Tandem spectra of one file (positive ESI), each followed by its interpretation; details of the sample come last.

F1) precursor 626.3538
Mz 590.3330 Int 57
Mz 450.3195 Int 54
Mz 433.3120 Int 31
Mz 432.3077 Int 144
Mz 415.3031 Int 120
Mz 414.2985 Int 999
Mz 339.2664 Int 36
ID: Ion C32H52NO11+, likely [M+H]+ of C32H51NO11; structure open. Likely class: Steroids and steroid derivatives. Retention 41.9 min.
Assigned peaks: m/z 414.2985 C26H40NO3+; m/z 450.3195 C26H44NO5+; m/z 590.3330 C32H48NO9+ loss of 2 H2O
Structure candidates for C32H51NO11 [M+H]+, most likely first: CC(CCC(=O)NCC(=O)O)C1CCC2C3CCC4CC(OC5OC(C(=O)O)C(O)C(O)C5O)CCC4(C)C3CC(O)C12C (in silico) 0.17; Glycochenodeoxycholic acid 3-glucuronide, CC(CCC(=O)NCC(=O)O)C1CCC2C3C(O)CC4CC(OC5OC(C(=O)O)C(O)C(O)C5O)CCC4(C)C3CCC12C 0.15; none of these 0.68

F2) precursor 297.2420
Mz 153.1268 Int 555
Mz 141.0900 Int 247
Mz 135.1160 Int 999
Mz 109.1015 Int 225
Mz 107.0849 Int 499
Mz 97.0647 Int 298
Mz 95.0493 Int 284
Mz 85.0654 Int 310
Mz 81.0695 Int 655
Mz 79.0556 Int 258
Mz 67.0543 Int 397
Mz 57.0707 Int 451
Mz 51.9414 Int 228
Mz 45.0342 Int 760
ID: Composition C18H33O3+; not identified further. Retention 42.1 min.
Assigned peaks: m/z 45.0342 C2H5O+; m/z 57.0707 C4H9+; m/z 67.0543 C5H7+; m/z 81.0695 C6H9+; m/z 85.0654 C5H9O+; m/z 95.0493 C6H7O+; m/z 97.0647 C6H9O+; m/z 107.0849 C8H11+; m/z 109.1015 C8H13+; m/z 135.1160 C10H15+; m/z 141.0900 C8H13O2+; m/z 153.1268 C10H17O+
Structure candidates for C18H32O3 [M+H]+, most likely first: octanoyl dec-9-enoate, C=CCCCCCCCC(=O)OC(=O)CCCCCCC 0.30; CCCCCCCC(=O)OC1CC2CCC1(C)OC2(C)C 0.13; none of these 0.57

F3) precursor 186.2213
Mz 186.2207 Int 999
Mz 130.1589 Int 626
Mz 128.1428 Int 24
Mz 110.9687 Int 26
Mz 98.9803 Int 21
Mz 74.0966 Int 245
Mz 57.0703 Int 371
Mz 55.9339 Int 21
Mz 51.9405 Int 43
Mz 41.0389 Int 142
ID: Composition C12H28N+; not identified further. Likely class: Organonitrogen compounds. Retention 42.1 min.
Assigned peaks: m/z 41.0389 C3H5+; m/z 57.0703 C4H9+; m/z 74.0966 C4H12N+; m/z 130.1589 C8H20N+ loss of C4H8; m/z 186.2207 precursor

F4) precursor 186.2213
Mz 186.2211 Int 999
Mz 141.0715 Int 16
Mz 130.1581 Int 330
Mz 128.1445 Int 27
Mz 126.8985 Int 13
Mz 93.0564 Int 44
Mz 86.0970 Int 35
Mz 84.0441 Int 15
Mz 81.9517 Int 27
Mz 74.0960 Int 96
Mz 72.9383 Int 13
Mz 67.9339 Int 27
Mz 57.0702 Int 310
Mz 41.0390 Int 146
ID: Composition C12H28N+; not identified further. Likely class: Organonitrogen compounds. Retention 42.1 min.
Assigned peaks: m/z 41.0390 C3H5+; m/z 57.0702 C4H9+; m/z 74.0960 C4H12N+; m/z 86.0970 C5H12N+; m/z 130.1581 C8H20N+ loss of C4H8; m/z 186.2211 precursor

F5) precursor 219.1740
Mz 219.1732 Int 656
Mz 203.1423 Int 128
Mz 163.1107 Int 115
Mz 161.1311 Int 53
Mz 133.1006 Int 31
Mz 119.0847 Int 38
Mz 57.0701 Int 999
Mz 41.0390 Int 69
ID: Composition C15H23O+; not identified further. Retention 42.3 min.
Assigned peaks: m/z 41.0390 C3H5+; m/z 57.0701 C4H9+; m/z 163.1107 C11H15O+ loss of C4H8; m/z 203.1423 C14H19O+ loss of CH4; m/z 219.1732 precursor

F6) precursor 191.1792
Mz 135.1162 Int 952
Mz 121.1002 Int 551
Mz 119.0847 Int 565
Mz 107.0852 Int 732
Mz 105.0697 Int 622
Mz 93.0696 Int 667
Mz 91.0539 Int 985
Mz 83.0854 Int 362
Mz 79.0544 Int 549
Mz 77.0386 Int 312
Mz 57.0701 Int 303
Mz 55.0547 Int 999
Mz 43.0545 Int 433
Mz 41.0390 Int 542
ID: Composition C14H23+; not identified further. Retention 42.4 min.
Assigned peaks: m/z 41.0390 C3H5+; m/z 43.0545 C3H7+; m/z 55.0547 C4H7+; m/z 57.0701 C4H9+; m/z 77.0386 C6H5+; m/z 79.0544 C6H7+; m/z 83.0854 C6H11+; m/z 91.0539 C7H7+; m/z 93.0696 C7H9+ loss of C7H14; m/z 105.0697 C8H9+ loss of C6H14; m/z 107.0852 C8H11+ loss of C6H12; m/z 119.0847 C9H11+ loss of C5H12; m/z 121.1002 C9H13+ loss of C5H10; m/z 135.1162 C10H15+ loss of C4H8

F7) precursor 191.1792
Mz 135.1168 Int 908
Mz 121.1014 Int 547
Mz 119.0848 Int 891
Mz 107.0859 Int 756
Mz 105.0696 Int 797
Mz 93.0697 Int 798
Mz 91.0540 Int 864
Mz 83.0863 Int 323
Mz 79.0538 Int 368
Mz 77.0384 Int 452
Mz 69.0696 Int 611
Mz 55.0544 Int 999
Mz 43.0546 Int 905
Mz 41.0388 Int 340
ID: Composition C14H23+; not identified further. Retention 42.5 min.
Assigned peaks: m/z 41.0388 C3H5+; m/z 43.0546 C3H7+; m/z 55.0544 C4H7+; m/z 69.0696 C5H9+; m/z 77.0384 C6H5+; m/z 79.0538 C6H7+; m/z 83.0863 C6H11+; m/z 91.0540 C7H7+; m/z 93.0697 C7H9+ loss of C7H14; m/z 105.0696 C8H9+ loss of C6H14; m/z 107.0859 C8H11+ loss of C6H12; m/z 119.0848 C9H11+ loss of C5H12; m/z 121.1014 C9H13+ loss of C5H10; m/z 135.1168 C10H15+ loss of C4H8

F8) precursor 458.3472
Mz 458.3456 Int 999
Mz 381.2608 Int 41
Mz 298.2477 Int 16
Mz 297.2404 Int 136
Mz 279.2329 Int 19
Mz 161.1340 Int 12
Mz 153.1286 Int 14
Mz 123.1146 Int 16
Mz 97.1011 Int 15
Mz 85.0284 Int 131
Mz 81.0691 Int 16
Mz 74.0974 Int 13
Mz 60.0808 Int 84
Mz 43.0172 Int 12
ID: acylcarnitine; CAR 18:1;O2; C25H47NO6; [M+H]+. Only the carbons, unsaturation and extra oxygens of the chain are known. Retention 42.6 min.
Assigned peaks: m/z 43.0172 C2H3O+; m/z 60.0808 C3H10N+; m/z 81.0691 C6H9+; m/z 85.0284 C4H5O2+; m/z 97.1011 C7H13+; m/z 297.2404 C18H33O3+; m/z 381.2608 C22H37O5+ loss of C3H11NO; m/z 458.3456 precursor

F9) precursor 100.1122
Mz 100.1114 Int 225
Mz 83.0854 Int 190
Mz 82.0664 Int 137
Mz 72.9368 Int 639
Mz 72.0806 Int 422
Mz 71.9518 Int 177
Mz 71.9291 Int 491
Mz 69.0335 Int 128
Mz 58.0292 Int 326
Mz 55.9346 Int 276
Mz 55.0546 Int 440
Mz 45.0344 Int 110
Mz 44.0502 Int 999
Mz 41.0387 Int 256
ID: Ion C6H14N+, likely [M+H]+ of C6H13N; structure open. Retention 42.6 min.
Assigned peaks: m/z 41.0387 C3H5+ loss of C3H9N; m/z 44.0502 C2H6N+ loss of C4H8; m/z 55.0546 C4H7+ loss of C2H7N; m/z 72.0806 C4H10N+ loss of C2H4; m/z 83.0854 C6H11+ loss of NH3; m/z 100.1114 precursor
Structure candidates for C6H13N [M+H]+, most likely first: CC1CCCCN1 0.23; 4-Methylpiperidine, CC1CCNCC1 0.06; Hexamethyleneimine, C1CCCNCC1 0.05; Cyclohexylamine, NC1CCCCC1 0.05; none of these 0.61

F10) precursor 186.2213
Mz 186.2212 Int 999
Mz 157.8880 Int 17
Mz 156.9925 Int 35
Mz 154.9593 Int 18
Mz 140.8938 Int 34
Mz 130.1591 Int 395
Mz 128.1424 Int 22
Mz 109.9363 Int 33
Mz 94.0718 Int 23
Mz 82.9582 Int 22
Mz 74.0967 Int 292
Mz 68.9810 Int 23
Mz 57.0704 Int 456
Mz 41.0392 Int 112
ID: Composition C12H28N+; not identified further. Likely class: Organonitrogen compounds. Retention 42.6 min.
Assigned peaks: m/z 41.0392 C3H5+; m/z 57.0704 C4H9+; m/z 74.0967 C4H12N+; m/z 128.1424 C8H18N+ loss of C4H10; m/z 130.1591 C8H20N+ loss of C4H8; m/z 186.2212 precursor

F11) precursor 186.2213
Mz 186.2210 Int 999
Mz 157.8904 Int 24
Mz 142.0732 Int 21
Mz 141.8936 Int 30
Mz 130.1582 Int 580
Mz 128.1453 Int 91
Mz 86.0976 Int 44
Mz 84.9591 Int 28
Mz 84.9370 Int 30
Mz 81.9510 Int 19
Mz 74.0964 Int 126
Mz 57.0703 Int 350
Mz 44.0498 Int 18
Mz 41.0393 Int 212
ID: Composition C12H28N+; not identified further. Likely class: Organonitrogen compounds. Retention 42.7 min.
Assigned peaks: m/z 41.0393 C3H5+; m/z 57.0703 C4H9+; m/z 74.0964 C4H12N+; m/z 130.1582 C8H20N+ loss of C4H8; m/z 186.2210 precursor

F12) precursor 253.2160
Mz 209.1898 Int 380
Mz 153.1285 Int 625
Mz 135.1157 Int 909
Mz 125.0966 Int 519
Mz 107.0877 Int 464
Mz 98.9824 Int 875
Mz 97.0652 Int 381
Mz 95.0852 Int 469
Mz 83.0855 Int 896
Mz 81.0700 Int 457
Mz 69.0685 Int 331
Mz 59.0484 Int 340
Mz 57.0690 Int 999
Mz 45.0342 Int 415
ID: Composition C16H29O2+; not identified further. Retention 42.8 min.
Assigned peaks: m/z 45.0342 C2H5O+; m/z 57.0690 C4H9+; m/z 59.0484 C3H7O+; m/z 81.0700 C6H9+; m/z 83.0855 C6H11+; m/z 95.0852 C7H11+; m/z 97.0652 C6H9O+; m/z 125.0966 C8H13O+; m/z 135.1157 C10H15+; m/z 209.1898 C14H25O+ loss of C2H4O

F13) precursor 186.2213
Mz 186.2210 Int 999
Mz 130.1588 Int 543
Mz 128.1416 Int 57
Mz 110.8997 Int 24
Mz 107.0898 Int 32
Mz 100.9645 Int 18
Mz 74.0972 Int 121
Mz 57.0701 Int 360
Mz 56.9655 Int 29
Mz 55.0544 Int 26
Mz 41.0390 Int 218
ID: Composition C12H28N+; not identified further. Retention 43.2 min.
Assigned peaks: m/z 41.0390 C3H5+; m/z 55.0544 C4H7+; m/z 57.0701 C4H9+; m/z 74.0972 C4H12N+; m/z 130.1588 C8H20N+ loss of C4H8; m/z 186.2210 precursor

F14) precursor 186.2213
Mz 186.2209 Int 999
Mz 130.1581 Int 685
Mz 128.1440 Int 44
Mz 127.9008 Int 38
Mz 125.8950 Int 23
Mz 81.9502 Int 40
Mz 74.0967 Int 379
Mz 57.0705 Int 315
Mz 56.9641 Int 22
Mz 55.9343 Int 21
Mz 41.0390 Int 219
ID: Composition C12H28N+; not identified further. Likely class: Organonitrogen compounds. Retention 43.2 min.
Assigned peaks: m/z 41.0390 C3H5+; m/z 57.0705 C4H9+; m/z 74.0967 C4H12N+; m/z 128.1440 C8H18N+ loss of C4H10; m/z 130.1581 C8H20N+ loss of C4H8; m/z 186.2209 precursor

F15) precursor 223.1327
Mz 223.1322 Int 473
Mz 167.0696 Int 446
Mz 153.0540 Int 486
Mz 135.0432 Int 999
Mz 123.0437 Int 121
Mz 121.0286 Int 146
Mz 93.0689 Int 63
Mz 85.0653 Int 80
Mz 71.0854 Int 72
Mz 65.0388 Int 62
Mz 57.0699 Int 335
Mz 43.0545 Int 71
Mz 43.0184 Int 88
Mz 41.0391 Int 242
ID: Composition C13H19O3+; not identified further. Retention 43.2 min.
Assigned peaks: m/z 41.0391 C3H5+; m/z 43.0184 C2H3O+; m/z 43.0545 C3H7+; m/z 57.0699 C4H9+; m/z 65.0388 C5H5+; m/z 71.0854 C5H11+; m/z 85.0653 C5H9O+; m/z 93.0689 C7H9+; m/z 121.0286 C7H5O2+; m/z 123.0437 C7H7O2+; m/z 135.0432 C8H7O2+ loss of C5H12O; m/z 153.0540 C8H9O3+ loss of C5H10; m/z 167.0696 C9H11O3+ loss of C4H8; m/z 223.1322 precursor

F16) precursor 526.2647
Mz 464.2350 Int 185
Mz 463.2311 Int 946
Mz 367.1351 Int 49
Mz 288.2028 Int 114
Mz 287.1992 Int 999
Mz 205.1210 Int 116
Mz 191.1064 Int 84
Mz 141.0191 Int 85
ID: Ion C26H40NO10+, likely [M+NH4]+ of C26H36O10; structure open. Likely class: Prenol lipids. Retention 43.4 min.
Assigned peaks: m/z 191.1064 C12H15O2+; m/z 205.1210 C13H17O2+; m/z 287.1992 C19H27O2+; m/z 463.2311 C25H35O8+ loss of CH5NO2

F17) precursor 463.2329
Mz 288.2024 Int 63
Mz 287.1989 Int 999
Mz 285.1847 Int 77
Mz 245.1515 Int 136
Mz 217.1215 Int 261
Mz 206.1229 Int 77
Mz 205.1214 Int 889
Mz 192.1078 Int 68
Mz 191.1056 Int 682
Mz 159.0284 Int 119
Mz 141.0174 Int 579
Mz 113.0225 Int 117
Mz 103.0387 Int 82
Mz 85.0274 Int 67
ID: Composition C25H35O8+; not identified further. Retention 43.4 min.
Assigned peaks: m/z 85.0274 C4H5O2+; m/z 103.0387 C4H7O3+; m/z 113.0225 C5H5O3+; m/z 141.0174 C6H5O4+; m/z 159.0284 C6H7O5+; m/z 191.1056 C12H15O2+; m/z 205.1214 C13H17O2+; m/z 217.1215 C14H17O2+; m/z 285.1847 C19H25O2+; m/z 287.1989 C19H27O2+

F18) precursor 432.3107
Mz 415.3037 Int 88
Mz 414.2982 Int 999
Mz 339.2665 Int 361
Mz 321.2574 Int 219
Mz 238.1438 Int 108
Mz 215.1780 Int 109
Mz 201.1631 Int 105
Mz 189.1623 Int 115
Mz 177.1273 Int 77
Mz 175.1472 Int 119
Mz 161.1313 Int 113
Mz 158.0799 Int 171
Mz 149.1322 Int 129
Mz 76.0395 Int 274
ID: C26H43NO5, seen as [M+H-H2O]+. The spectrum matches Glycoursodeoxycholic acid, CC(CCC(=O)NCC(=O)O)C1CCC2C3C(O)CC4CC(O)CCC4(C)C3CCC12C (MSI level 2). (Steroids and steroid derivatives). Retention 43.7 min.
Assigned peaks: m/z 76.0395 C2H6NO2+; m/z 149.1322 C11H17+; m/z 158.0799 C7H12NO3+ (piece *C(C)CCC(=O)NCC(=O)O); m/z 161.1313 C12H17+; m/z 175.1472 C13H19+; m/z 177.1273 C12H17O+; m/z 189.1623 C14H21+; m/z 201.1631 C15H21+; m/z 215.1780 C16H23+; m/z 238.1438 C13H20NO3+; m/z 321.2574 C24H33+; m/z 339.2665 C24H35O+ loss of C2H7NO3; m/z 414.2982 C26H40NO3+ loss of H2O

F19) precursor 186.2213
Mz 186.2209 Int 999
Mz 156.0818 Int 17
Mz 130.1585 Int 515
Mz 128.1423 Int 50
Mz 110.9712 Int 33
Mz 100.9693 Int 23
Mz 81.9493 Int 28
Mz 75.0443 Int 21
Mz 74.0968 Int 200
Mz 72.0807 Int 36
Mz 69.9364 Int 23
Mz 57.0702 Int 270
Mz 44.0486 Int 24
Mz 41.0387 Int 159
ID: Composition C12H28N+; not identified further. Likely class: Organonitrogen compounds. Retention 43.8 min.
Assigned peaks: m/z 41.0387 C3H5+; m/z 44.0486 C2H6N+; m/z 57.0702 C4H9+; m/z 72.0807 C4H10N+; m/z 74.0968 C4H12N+; m/z 128.1423 C8H18N+ loss of C4H10; m/z 130.1585 C8H20N+ loss of C4H8; m/z 186.2209 precursor

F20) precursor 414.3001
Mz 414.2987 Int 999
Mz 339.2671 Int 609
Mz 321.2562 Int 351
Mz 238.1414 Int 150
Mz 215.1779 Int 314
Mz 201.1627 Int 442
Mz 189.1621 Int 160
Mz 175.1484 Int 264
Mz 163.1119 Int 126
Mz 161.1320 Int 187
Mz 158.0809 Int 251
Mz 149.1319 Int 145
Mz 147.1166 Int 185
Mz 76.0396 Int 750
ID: Composition C26H40NO3+; not identified further. Likely class: Steroids and steroid derivatives. May be an in-source fragment. Retention 43.8 min.
Assigned peaks: m/z 76.0396 C2H6NO2+; m/z 147.1166 C11H15+; m/z 149.1319 C11H17+; m/z 158.0809 C7H12NO3+; m/z 161.1320 C12H17+; m/z 163.1119 C11H15O+; m/z 175.1484 C13H19+; m/z 201.1627 C15H21+; m/z 215.1779 C16H23+; m/z 321.2562 C24H33+ loss of C2H7NO3; m/z 339.2671 C24H35O+ loss of C2H5NO2; m/z 414.2987 precursor

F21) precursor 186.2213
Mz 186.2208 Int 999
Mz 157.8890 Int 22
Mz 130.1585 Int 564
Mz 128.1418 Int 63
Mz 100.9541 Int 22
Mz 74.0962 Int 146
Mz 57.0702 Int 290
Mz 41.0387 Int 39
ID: Composition C12H28N+; not identified further. Likely class: Organonitrogen compounds. Retention 43.8 min.
Assigned peaks: m/z 41.0387 C3H5+; m/z 57.0702 C4H9+; m/z 74.0962 C4H12N+; m/z 130.1585 C8H20N+ loss of C4H8; m/z 186.2208 precursor

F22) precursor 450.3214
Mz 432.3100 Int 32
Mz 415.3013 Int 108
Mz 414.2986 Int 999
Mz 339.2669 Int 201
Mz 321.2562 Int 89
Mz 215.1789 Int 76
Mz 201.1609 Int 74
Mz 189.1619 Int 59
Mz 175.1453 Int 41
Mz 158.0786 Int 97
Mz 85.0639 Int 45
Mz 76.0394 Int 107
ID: Glycoursodeoxycholic acid, CC(CCC(=O)NCC(=O)O)C1CCC2C3C(O)CC4CC(O)CCC4(C)C3CCC12C or a close isomer (C26H43NO5, [M+H]+). Likely class: Steroids and steroid derivatives. Retention 43.8 min.
Assigned peaks: m/z 76.0394 C2H6NO2+; m/z 85.0639 C5H9O+; m/z 215.1789 C16H23+; m/z 321.2562 C24H33+; m/z 339.2669 C24H35O+; m/z 414.2986 C26H40NO3+ loss of 2 H2O

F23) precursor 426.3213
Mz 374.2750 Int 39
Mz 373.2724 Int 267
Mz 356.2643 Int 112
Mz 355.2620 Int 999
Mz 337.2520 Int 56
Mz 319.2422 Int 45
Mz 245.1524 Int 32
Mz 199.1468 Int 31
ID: [M+NH4]+, C24H40O5, CC(CCC(=O)O)C1CCC2C3C(O)CC4CC(O)CCC4(C)C3CC(O)C12C, cholic acid [level 2] Stereochemistry is not determined. Retention 43.9 min.
Assigned peaks: m/z 337.2520 C24H33O+ loss of H11NO4; m/z 355.2620 C24H35O2+ loss of H9NO3; m/z 373.2724 C24H37O3+ loss of 2 H2O + NH3

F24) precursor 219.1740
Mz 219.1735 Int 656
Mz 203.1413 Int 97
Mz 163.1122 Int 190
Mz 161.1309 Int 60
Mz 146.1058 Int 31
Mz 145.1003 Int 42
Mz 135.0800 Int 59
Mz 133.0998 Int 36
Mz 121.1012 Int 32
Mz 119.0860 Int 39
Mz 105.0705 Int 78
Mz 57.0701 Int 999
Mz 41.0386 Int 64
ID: Composition C15H23O+; not identified further. Retention 44.1 min.
Assigned peaks: m/z 41.0386 C3H5+; m/z 57.0701 C4H9+; m/z 105.0705 C8H9+; m/z 135.0800 C9H11O+ loss of C6H12; m/z 145.1003 C11H13+ loss of C4H10O; m/z 163.1122 C11H15O+ loss of C4H8; m/z 219.1735 precursor
Structure candidates for C15H22O [M+H]+, most likely first: C=C1C=C(C(C)(C)C)C(=O)C(C(C)(C)C)=C1 0.17; 3,5-Di-tert-butylbenzaldehyde, CC(C)(C)c1cc(C=O)cc(C(C)(C)C)c1 0.05; none of these 0.78

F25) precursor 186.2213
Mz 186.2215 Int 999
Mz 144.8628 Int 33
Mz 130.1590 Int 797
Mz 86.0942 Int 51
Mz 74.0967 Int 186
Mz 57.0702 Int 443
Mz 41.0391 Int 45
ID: Composition C12H28N+; not identified further. Likely class: Organonitrogen compounds. Retention 44.4 min.
Assigned peaks: m/z 41.0391 C3H5+; m/z 57.0702 C4H9+; m/z 74.0967 C4H12N+; m/z 130.1590 C8H20N+ loss of C4H8; m/z 186.2215 precursor

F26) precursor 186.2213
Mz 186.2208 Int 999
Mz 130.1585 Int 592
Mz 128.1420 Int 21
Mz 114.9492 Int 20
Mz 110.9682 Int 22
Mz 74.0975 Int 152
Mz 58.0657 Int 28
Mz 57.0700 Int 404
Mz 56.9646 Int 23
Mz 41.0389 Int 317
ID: Composition C12H28N+; not identified further. Likely class: Organonitrogen compounds. Retention 44.4 min.
Assigned peaks: m/z 41.0389 C3H5+; m/z 57.0700 C4H9+; m/z 58.0657 C3H8N+; m/z 130.1585 C8H20N+ loss of C4H8; m/z 186.2208 precursor

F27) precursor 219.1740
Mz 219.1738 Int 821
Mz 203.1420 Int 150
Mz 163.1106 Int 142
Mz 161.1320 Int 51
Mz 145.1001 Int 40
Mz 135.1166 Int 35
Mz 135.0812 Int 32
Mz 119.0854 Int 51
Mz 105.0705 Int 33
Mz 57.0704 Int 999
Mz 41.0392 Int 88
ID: Composition C15H23O+; not identified further. Retention 44.6 min.
Assigned peaks: m/z 41.0392 C3H5+; m/z 57.0704 C4H9+; m/z 119.0854 C9H11+; m/z 145.1001 C11H13+ loss of C4H10O; m/z 161.1320 C12H17+ loss of C3H6O; m/z 163.1106 C11H15O+ loss of C4H8; m/z 203.1420 C14H19O+ loss of CH4; m/z 219.1738 precursor
Structure candidates for C15H22O [M+H]+, most likely first: C=C1C=C(C(C)(C)C)C(=O)C(C(C)(C)C)=C1 0.17; 3,5-Di-tert-butylbenzaldehyde, CC(C)(C)c1cc(C=O)cc(C(C)(C)C)c1 0.05; none of these 0.78

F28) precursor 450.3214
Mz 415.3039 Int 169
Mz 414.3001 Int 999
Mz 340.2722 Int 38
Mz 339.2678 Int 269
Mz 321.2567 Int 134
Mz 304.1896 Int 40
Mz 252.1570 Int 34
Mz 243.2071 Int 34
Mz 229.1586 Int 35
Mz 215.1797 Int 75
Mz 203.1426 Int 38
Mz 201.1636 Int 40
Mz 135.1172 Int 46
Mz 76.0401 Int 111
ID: Glycoursodeoxycholic acid, CC(CCC(=O)NCC(=O)O)C1CCC2C3C(O)CC4CC(O)CCC4(C)C3CCC12C or a close isomer (C26H43NO5, [M+H]+). Likely class: Steroids and steroid derivatives. Retention 44.6 min.
Assigned peaks: m/z 76.0401 C2H6NO2+; m/z 135.1172 C10H15+; m/z 215.1797 C16H23+; m/z 321.2567 C24H33+; m/z 339.2678 C24H35O+; m/z 414.3001 C26H40NO3+ loss of 2 H2O
Structure candidates for C26H43NO5 [M+H]+, most likely first: glycodeoxycholic acid, CC(CCC(=O)NCC(=O)O)C1CCC2C3CCC4CC(O)CCC4(C)C3CC(O)C12C 0.30; Glycoursodeoxycholic acid, CC(CCC(=O)NCC(=O)O)C1CCC2C3C(O)CC4CC(O)CCC4(C)C3CCC12C 0.11; none of these 0.59

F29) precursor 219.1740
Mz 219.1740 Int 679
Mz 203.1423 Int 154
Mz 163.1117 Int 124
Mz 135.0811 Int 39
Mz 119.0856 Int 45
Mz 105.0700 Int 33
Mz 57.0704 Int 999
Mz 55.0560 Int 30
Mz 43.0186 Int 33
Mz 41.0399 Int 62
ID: Composition C15H23O+; not identified further. Retention 44.6 min.
Assigned peaks: m/z 57.0704 C4H9+; m/z 119.0856 C9H11+; m/z 163.1117 C11H15O+ loss of C4H8; m/z 203.1423 C14H19O+ loss of CH4; m/z 219.1740 precursor
Structure candidates for C15H22O [M+H]+, most likely first: C=C1C=C(C(C)(C)C)C(=O)C(C(C)(C)C)=C1 0.17; 3,5-Di-tert-butylbenzaldehyde, CC(C)(C)c1cc(C=O)cc(C(C)(C)C)c1 0.05; none of these 0.78

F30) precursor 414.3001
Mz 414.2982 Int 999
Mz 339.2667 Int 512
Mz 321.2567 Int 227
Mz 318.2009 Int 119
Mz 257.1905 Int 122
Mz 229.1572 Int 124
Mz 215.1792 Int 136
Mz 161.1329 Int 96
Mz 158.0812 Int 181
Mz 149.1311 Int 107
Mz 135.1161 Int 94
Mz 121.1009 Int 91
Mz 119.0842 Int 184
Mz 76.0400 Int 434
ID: Composition C26H40NO3+; not identified further. Retention 44.7 min.
Assigned peaks: m/z 76.0400 C2H6NO2+; m/z 121.1009 C9H13+; m/z 135.1161 C10H15+; m/z 158.0812 C7H12NO3+; m/z 161.1329 C12H17+; m/z 215.1792 C16H23+; m/z 229.1572 C16H21O+; m/z 257.1905 C18H25O+; m/z 321.2567 C24H33+ loss of C2H7NO3; m/z 339.2667 C24H35O+ loss of C2H5NO2; m/z 414.2982 precursor

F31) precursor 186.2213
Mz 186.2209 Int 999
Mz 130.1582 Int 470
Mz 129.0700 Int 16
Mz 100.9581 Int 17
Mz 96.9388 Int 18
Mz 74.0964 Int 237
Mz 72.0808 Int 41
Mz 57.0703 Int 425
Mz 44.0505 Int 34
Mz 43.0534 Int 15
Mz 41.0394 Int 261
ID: Composition C12H28N+; not identified further. Retention 44.9 min.
Assigned peaks: m/z 41.0394 C3H5+; m/z 57.0703 C4H9+; m/z 72.0808 C4H10N+; m/z 74.0964 C4H12N+; m/z 130.1582 C8H20N+ loss of C4H8; m/z 186.2209 precursor

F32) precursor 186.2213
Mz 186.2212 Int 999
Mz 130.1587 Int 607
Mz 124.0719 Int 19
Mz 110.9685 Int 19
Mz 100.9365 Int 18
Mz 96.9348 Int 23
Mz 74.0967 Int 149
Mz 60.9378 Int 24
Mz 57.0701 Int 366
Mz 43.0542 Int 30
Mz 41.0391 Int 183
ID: Composition C12H28N+; not identified further. Likely class: Organonitrogen compounds. Retention 45.0 min.
Assigned peaks: m/z 41.0391 C3H5+; m/z 43.0542 C3H7+; m/z 57.0701 C4H9+; m/z 74.0967 C4H12N+; m/z 130.1587 C8H20N+ loss of C4H8; m/z 186.2212 precursor

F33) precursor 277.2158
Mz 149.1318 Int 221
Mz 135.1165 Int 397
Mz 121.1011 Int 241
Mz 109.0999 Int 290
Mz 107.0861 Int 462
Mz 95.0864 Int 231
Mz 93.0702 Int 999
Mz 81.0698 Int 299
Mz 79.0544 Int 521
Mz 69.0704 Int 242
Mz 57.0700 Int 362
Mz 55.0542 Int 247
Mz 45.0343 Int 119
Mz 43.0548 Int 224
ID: Composition C18H29O2+; not identified further. Likely class: Fatty Acyls. Retention 45.0 min.
Assigned peaks: m/z 43.0548 C3H7+; m/z 45.0343 C2H5O+; m/z 55.0542 C4H7+; m/z 57.0700 C4H9+; m/z 69.0704 C5H9+; m/z 79.0544 C6H7+; m/z 81.0698 C6H9+; m/z 93.0702 C7H9+; m/z 107.0861 C8H11+; m/z 121.1011 C9H13+; m/z 135.1165 C10H15+; m/z 149.1318 C11H17+

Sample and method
Organism: Homo sapiens
MS platform: 6545 Q-TOF LC/MS
Study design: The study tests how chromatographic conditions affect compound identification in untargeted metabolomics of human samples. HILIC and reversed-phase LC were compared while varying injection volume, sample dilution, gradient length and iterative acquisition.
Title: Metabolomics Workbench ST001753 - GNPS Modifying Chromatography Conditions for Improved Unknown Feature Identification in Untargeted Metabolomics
